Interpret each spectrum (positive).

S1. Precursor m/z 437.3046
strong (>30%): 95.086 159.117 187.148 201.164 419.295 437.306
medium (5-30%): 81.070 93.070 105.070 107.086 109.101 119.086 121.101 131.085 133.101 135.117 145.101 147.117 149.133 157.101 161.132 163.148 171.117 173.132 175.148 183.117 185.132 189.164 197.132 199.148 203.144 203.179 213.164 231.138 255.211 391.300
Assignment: Ion formula C29H41O3+; adduct and structure open. Retention time: 5.4 min.
Fragment ions: 437.306 precursor; 419.295 C29H39O2+ (H2O lost); 391.300 C28H39O+ (CH2O2 lost); 255.211 C19H27+; 231.138 C15H19O2+; 213.164 C16H21+; 203.179 C15H23+; 203.144 C14H19O+; 201.164 C15H21+; 199.148 C15H19+; 197.132 C15H17+; 189.164 C14H21+; 187.148 C14H19+; 185.132 C14H17+; 183.117 C14H15+; 175.148 C13H19+; 173.132 C13H17+; 171.117 C13H15+; 163.148 C12H19+; 161.132 C12H17+; 159.117 C12H15+; 157.101 C12H13+; 149.133 C11H17+; 147.117 C11H15+; 145.101 C11H13+; 135.117 C10H15+; 133.101 C10H13+; 131.085 C10H11+; 121.101 C9H13+; 119.086 C9H11+; 109.101 C8H13+; 107.086 C8H11+; 105.070 C8H9+; 95.086 C7H11+; 93.070 C7H9+; 81.070 C6H9+

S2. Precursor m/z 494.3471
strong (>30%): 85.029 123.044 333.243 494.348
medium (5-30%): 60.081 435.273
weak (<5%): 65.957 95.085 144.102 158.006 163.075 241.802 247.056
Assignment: Fragments are those of a acylcarnitine. Mass fits CAR 21:4;O2, C28H47NO6, as [M+H]+. Retention time: 5.2 min.
Fragment ions: 494.348 precursor; 435.273 C25H39O6+ (C3H9N lost); 333.243 C21H33O3+; 144.102 C7H14NO2+; 123.044 C7H7O2+; 95.085 C7H11+; 85.029 C4H5O2+; 60.081 C3H10N+

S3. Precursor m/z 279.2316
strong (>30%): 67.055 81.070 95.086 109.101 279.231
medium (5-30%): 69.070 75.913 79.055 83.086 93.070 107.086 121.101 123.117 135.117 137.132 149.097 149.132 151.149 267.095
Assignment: Ion formula C18H31O2+; adduct and structure open. Class: Fatty Acyls. Retention time: 5.2 min.
Fragment ions: 279.231 precursor; 151.149 C11H19+; 149.132 C11H17+; 137.132 C10H17+; 135.117 C10H15+; 123.117 C9H15+; 121.101 C9H13+; 109.101 C8H13+; 107.086 C8H11+; 95.086 C7H11+; 93.070 C7H9+; 83.086 C6H11+; 81.070 C6H9+; 79.055 C6H7+; 69.070 C5H9+; 67.055 C5H7+

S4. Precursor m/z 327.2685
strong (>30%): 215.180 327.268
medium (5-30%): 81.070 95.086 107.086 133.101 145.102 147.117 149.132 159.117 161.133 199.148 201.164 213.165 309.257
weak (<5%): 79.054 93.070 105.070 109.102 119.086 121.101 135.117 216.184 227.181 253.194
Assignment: Ion formula C23H35O+; adduct and structure open. Class: Steroids and steroid derivatives. Retention time: 5.1 min.
Fragment ions: 327.268 precursor; 309.257 C23H33+ (H2O lost); 215.180 C16H23+; 213.165 C16H21+; 201.164 C15H21+; 199.148 C15H19+; 161.133 C12H17+; 159.117 C12H15+; 149.132 C11H17+; 147.117 C11H15+; 145.102 C11H13+; 133.101 C10H13+; 121.101 C9H13+; 109.102 C8H13+; 107.086 C8H11+; 95.086 C7H11+; 81.070 C6H9+
Ranked candidates for C23H34O [M+H]+: C=C1C=CCC23CCC4C(CCC5CC(O)CCC54C)C2CCC13: 0.07; C#CC(C)C1CCC2C3CC=C4CC(O)CCC4(C)C3CCC12C: 0.06; CC1CC(O)CC2CCC3=C4CCC5CCCCC5C4=CCC3C12: 0.03; other: 0.84

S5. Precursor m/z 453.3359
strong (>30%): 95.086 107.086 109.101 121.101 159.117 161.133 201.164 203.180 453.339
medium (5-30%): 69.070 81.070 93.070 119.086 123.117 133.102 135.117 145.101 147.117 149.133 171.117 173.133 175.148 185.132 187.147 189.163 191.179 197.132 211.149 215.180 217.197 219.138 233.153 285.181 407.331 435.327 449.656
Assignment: Ion formula C30H45O3+; adduct and structure open. Retention time: 5.3 min.
Fragment ions: 453.339 precursor; 435.327 C30H43O2+ (H2O lost); 407.331 C29H43O+ (CH2O2 lost); 233.153 C15H21O2+; 219.138 C14H19O2+; 215.180 C16H23+; 211.149 C16H19+; 203.180 C15H23+; 201.164 C15H21+; 197.132 C15H17+; 191.179 C14H23+; 189.163 C14H21+; 187.147 C14H19+; 185.132 C14H17+; 175.148 C13H19+; 173.133 C13H17+; 171.117 C13H15+; 161.133 C12H17+; 159.117 C12H15+; 149.133 C11H17+; 147.117 C11H15+; 145.101 C11H13+; 135.117 C10H15+; 133.102 C10H13+; 123.117 C9H15+; 121.101 C9H13+; 119.086 C9H11+; 109.101 C8H13+; 107.086 C8H11+; 95.086 C7H11+; 93.070 C7H9+; 81.070 C6H9+; 69.070 C5H9+

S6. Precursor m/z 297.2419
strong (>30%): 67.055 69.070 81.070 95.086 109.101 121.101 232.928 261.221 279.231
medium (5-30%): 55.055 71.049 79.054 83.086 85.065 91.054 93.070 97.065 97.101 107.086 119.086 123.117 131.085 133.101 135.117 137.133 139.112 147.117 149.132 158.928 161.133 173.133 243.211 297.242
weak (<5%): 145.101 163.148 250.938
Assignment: Ion formula C18H33O3+; adduct and structure open. Retention time: 5.3 min.
Fragment ions: 297.242 precursor; 279.231 C18H31O2+ (H2O lost); 261.221 C18H29O+ (2 H2O lost); 243.211 C18H27+ (3 H2O lost); 163.148 C12H19+; 161.133 C12H17+; 149.132 C11H17+; 147.117 C11H15+; 145.101 C11H13+; 139.112 C9H15O+; 137.133 C10H17+; 135.117 C10H15+; 133.101 C10H13+; 131.085 C10H11+; 123.117 C9H15+; 121.101 C9H13+; 119.086 C9H11+; 109.101 C8H13+; 107.086 C8H11+; 97.101 C7H13+; 97.065 C6H9O+; 95.086 C7H11+; 93.070 C7H9+; 91.054 C7H7+; 85.065 C5H9O+; 83.086 C6H11+; 81.070 C6H9+; 79.054 C6H7+; 71.049 C4H7O+; 69.070 C5H9+; 67.055 C5H7+; 55.055 C4H7+

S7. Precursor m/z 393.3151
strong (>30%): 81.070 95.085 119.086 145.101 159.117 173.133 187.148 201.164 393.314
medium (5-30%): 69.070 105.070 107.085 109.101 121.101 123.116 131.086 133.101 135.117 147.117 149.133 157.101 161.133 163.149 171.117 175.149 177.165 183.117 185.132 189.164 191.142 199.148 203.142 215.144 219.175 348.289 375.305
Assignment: Ion formula C28H41O+; adduct and structure open. Retention time: 5.0 min.
Fragment ions: 393.314 precursor; 375.305 C28H39+ (H2O lost); 203.142 C14H19O+; 201.164 C15H21+; 199.148 C15H19+; 191.142 C13H19O+; 189.164 C14H21+; 187.148 C14H19+; 185.132 C14H17+; 183.117 C14H15+; 177.165 C13H21+; 175.149 C13H19+; 173.133 C13H17+; 171.117 C13H15+; 163.149 C12H19+; 161.133 C12H17+; 159.117 C12H15+; 157.101 C12H13+; 149.133 C11H17+; 147.117 C11H15+; 145.101 C11H13+; 135.117 C10H15+; 133.101 C10H13+; 131.086 C10H11+; 123.116 C9H15+; 121.101 C9H13+; 119.086 C9H11+; 109.101 C8H13+; 107.085 C8H11+; 105.070 C8H9+; 95.085 C7H11+; 81.070 C6H9+; 69.070 C5H9+

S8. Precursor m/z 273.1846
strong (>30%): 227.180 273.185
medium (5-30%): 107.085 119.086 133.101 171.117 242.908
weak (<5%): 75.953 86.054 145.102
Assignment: Ion formula C18H25O2+; adduct and structure open. Retention time: 5.0 min.
Fragment ions: 273.185 precursor; 227.180 C17H23+ (CH2O2 lost); 171.117 C13H15+; 145.102 C11H13+; 133.101 C10H13+; 119.086 C9H11+; 107.085 C8H11+

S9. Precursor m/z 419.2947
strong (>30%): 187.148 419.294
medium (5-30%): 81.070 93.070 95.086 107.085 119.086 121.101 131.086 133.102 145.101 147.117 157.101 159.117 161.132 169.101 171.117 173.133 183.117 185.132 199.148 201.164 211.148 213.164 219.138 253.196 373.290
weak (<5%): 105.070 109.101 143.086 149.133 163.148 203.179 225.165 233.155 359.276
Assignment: Ion formula C29H39O2+; adduct and structure open. Retention time: 5.4 min.
Fragment ions: 419.294 precursor; 373.290 C28H37+ (CH2O2 lost); 253.196 C19H25+; 233.155 C15H21O2+; 219.138 C14H19O2+; 213.164 C16H21+; 211.148 C16H19+; 203.179 C15H23+; 201.164 C15H21+; 199.148 C15H19+; 187.148 C14H19+; 185.132 C14H17+; 183.117 C14H15+; 173.133 C13H17+; 171.117 C13H15+; 169.101 C13H13+; 163.148 C12H19+; 161.132 C12H17+; 159.117 C12H15+; 157.101 C12H13+; 149.133 C11H17+; 147.117 C11H15+; 145.101 C11H13+; 143.086 C11H11+; 133.102 C10H13+; 131.086 C10H11+; 121.101 C9H13+; 119.086 C9H11+; 109.101 C8H13+; 107.085 C8H11+; 105.070 C8H9+; 95.086 C7H11+; 93.070 C7H9+; 81.070 C6H9+

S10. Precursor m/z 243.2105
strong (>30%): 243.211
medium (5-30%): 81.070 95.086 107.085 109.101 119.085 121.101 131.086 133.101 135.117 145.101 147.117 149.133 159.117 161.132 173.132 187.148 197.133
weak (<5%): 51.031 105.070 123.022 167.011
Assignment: Ion formula C18H27+; adduct and structure open. Retention time: 5.4 min.
Fragment ions: 243.211 precursor; 187.148 C14H19+ (C4H8 lost); 173.132 C13H17+ (C5H10 lost); 161.132 C12H17+ (C6H10 lost); 159.117 C12H15+ (C6H12 lost); 149.133 C11H17+ (C7H10 lost); 147.117 C11H15+ (C7H12 lost); 145.101 C11H13+ (C7H14 lost); 135.117 C10H15+; 133.101 C10H13+; 131.086 C10H11+; 121.101 C9H13+; 119.085 C9H11+; 109.101 C8H13+; 107.085 C8H11+; 105.070 C8H9+; 95.086 C7H11+; 81.070 C6H9+
Ranked candidates for C18H28O [M+H-H2O]+: CCC=CCC=CCC=CC=CC(O)CC=CCC (in silico): 0.04; CCC=CCC=CC=CC(O)CC=CCC=CCC (in silico): 0.03; CCC=CCC=CCC=CCC=CC=CC(O)CC (in silico): 0.03; other: 0.90

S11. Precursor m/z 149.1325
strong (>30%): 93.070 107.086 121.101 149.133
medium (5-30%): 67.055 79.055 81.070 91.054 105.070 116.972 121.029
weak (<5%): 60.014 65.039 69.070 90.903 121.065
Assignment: Ion formula C11H17+; adduct and structure open. Retention time: 5.1 min.
Fragment ions: 149.133 precursor; 121.101 C9H13+ (C2H4 lost); 107.086 C8H11+ (C3H6 lost); 105.070 C8H9+ (C3H8 lost); 93.070 C7H9+ (C4H8 lost); 91.054 C7H7+ (C4H10 lost); 81.070 C6H9+ (C5H8 lost); 79.055 C6H7+ (C5H10 lost); 69.070 C5H9+ (C6H8 lost); 67.055 C5H7+ (C6H10 lost); 65.039 C5H5+ (C6H12 lost)

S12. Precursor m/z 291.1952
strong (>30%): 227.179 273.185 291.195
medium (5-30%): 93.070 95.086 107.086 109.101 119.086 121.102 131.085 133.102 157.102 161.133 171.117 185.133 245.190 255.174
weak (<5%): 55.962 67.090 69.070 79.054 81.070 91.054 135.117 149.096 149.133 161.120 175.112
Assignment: Ion C18H27O3+, likely [M+H]+ of C18H26O3; structure open. Retention time: 5.0 min.
Fragment ions: 291.195 precursor; 273.185 C18H25O2+ (H2O lost); 255.174 C18H23O+ (2 H2O lost); 245.190 C17H25O+ (CH2O2 lost); 227.179 C17H23+ (CH2O2 + H2O lost); 185.133 C14H17+; 171.117 C13H15+; 161.133 C12H17+; 157.102 C12H13+; 149.133 C11H17+; 135.117 C10H15+; 133.102 C10H13+; 131.085 C10H11+; 121.102 C9H13+; 119.086 C9H11+; 109.101 C8H13+; 107.086 C8H11+; 95.086 C7H11+; 93.070 C7H9+; 91.054 C7H7+; 81.070 C6H9+; 79.054 C6H7+; 69.070 C5H9+

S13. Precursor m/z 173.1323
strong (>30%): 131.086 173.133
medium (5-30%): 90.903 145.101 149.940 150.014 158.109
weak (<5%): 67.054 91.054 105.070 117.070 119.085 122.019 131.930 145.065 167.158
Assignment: Ion formula C13H17+; adduct and structure open. Retention time: 5.0 min.
Fragment ions: 173.133 precursor; 158.109 C12H14+•; 145.101 C11H13+ (C2H4 lost); 131.086 C10H11+ (C3H6 lost); 119.085 C9H11+ (C4H6 lost); 117.070 C9H9+ (C4H8 lost); 105.070 C8H9+ (C5H8 lost)
Ranked candidates for C13H18O [M+H-H2O]+: 4,6,7-trimethyl-1,2,3,4-tetrahydronaphthalen-1-ol, Cc1cc2c(cc1C)C(O)CCC2C: 0.10; 2,2,4,7-tetramethyl-1,3-dihydroinden-1-ol, Cc1ccc(C)c2c1CC(C)(C)C2O: 0.04; other: 0.86

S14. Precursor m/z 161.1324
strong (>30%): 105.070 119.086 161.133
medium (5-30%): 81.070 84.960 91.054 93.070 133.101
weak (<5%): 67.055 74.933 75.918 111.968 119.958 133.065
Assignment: Ion formula C12H17+; adduct and structure open. Retention time: 5.1 min.
Fragment ions: 161.133 precursor; 133.101 C10H13+ (C2H4 lost); 119.086 C9H11+ (C3H6 lost); 105.070 C8H9+ (C4H8 lost); 93.070 C7H9+ (C5H8 lost); 91.054 C7H7+ (C5H10 lost); 81.070 C6H9+ (C6H8 lost); 67.055 C5H7+ (C7H10 lost)

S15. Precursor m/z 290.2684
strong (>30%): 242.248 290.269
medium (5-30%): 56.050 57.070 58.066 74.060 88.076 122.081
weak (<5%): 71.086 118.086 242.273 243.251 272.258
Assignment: Ion formula C16H36NO3+; adduct and structure open. Class: Organonitrogen compounds. Retention time: 5.1 min.
Fragment ions: 290.269 precursor; 242.248 C15H32NO+ (CH4O2 lost); 122.081 C4H12NO3+; 118.086 C5H12NO2+; 88.076 C4H10NO+; 74.060 C3H8NO+; 71.086 C5H11+; 58.066 C3H8N+; 57.070 C4H9+; 56.050 C3H6N+

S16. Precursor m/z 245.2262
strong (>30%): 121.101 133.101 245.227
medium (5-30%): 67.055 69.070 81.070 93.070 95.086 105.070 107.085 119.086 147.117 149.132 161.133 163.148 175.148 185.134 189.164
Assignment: Ion formula C18H29+; adduct and structure open. Retention time: 5.2 min.
Fragment ions: 245.227 precursor; 189.164 C14H21+ (C4H8 lost); 175.148 C13H19+ (C5H10 lost); 163.148 C12H19+ (C6H10 lost); 161.133 C12H17+ (C6H12 lost); 149.132 C11H17+ (C7H12 lost); 147.117 C11H15+ (C7H14 lost); 133.101 C10H13+; 121.101 C9H13+; 119.086 C9H11+; 107.085 C8H11+; 105.070 C8H9+; 95.086 C7H11+; 93.070 C7H9+; 81.070 C6H9+; 69.070 C5H9+; 67.055 C5H7+

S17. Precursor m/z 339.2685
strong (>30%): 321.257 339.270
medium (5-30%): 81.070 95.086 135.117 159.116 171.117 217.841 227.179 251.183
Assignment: Not annotated. Retention time: 5.1 min.

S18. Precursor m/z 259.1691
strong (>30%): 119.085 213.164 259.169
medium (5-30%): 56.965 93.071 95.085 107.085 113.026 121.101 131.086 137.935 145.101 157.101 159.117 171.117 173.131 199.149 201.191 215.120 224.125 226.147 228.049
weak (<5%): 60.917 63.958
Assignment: Tentative composition C17H23O2+. Retention time: 5.0 min.
Fragment ions: 259.169 precursor; 213.164 C16H21+ (CH2O2 lost); 199.149 C15H19+ (C2H4O2 lost); 171.117 C13H15+ (C4H8O2 lost); 159.117 C12H15+; 157.101 C12H13+; 145.101 C11H13+; 131.086 C10H11+; 121.101 C9H13+; 119.085 C9H11+; 107.085 C8H11+; 95.085 C7H11+; 93.071 C7H9+

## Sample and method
Organism: Mus musculus
MS platform: Q Exactive
Method: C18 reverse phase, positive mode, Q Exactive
Strain: C57BL/6N
Treatment: BBS (control)
Time: post stress
Extract: methanol-water (1:1)
Sleep: sleep deprivation
Latitude and longitude as deposited: 42.06 N, 87.67 W
Material: stool
Data set: ONR Primary - Stool
